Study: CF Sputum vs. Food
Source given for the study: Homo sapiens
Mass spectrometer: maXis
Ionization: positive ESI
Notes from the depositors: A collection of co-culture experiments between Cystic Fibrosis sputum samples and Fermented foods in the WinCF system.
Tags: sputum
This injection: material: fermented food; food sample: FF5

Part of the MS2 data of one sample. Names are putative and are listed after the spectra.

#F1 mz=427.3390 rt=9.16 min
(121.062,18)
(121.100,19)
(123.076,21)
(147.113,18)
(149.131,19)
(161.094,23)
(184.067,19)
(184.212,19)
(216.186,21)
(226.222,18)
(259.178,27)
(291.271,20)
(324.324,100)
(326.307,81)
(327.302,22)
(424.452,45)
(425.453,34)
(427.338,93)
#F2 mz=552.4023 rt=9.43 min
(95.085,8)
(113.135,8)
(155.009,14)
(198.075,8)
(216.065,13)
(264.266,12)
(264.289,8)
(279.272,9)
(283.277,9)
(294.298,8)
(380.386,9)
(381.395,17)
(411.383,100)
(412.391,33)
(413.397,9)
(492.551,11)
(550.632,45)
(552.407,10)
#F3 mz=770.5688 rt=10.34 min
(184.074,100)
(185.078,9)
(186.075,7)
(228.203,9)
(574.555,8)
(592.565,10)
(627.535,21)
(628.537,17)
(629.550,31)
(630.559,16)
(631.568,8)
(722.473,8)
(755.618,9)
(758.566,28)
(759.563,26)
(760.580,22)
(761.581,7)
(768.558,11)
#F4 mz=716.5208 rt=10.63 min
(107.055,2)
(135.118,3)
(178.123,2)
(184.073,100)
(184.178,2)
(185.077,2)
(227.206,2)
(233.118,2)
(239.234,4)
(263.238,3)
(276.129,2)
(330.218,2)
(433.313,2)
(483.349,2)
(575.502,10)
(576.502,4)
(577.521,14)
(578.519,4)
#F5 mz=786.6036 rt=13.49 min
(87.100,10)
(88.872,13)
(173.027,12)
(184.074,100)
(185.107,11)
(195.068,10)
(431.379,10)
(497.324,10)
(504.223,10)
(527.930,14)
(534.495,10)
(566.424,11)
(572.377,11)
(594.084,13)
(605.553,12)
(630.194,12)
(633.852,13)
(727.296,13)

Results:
F1 (427.3390): No confident match or formula.
F2 (552.4023): The ion is C28H59NO7P+. Class: Glycerophospholipids. Estimated probability 0.97.
Fragment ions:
  552.407: precursor
  411.383: C26H51O3+
  95.085: C7H11+
F3 (770.5688): The ion is C43H81NO8P+. Class: Glycerophospholipids.
Fragment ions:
  631.568: C41H75O4+
  630.559: C37H77NO4P+
  629.550: C41H73O4+
  627.535: C41H71O4+
  592.565: C38H74NO3+
  574.555: C38H72NO2+
F4 (716.5208): The ion is C39H75NO8P+. Class: Glycerophospholipids. Estimated probability 1.00.
Fragment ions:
  577.521: C37H69O4+
  576.502: C36H66NO4+
  575.502: C37H67O4+
F5 (786.6036): Fragments are those of a phosphatidylcholine. Mass fits PC 36:2, C44H84NO8P, as [M+H]+.
Fragment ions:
  605.553: C39H73O4+
  497.324: C24H50O8P+
  195.068: C13H9NO+•
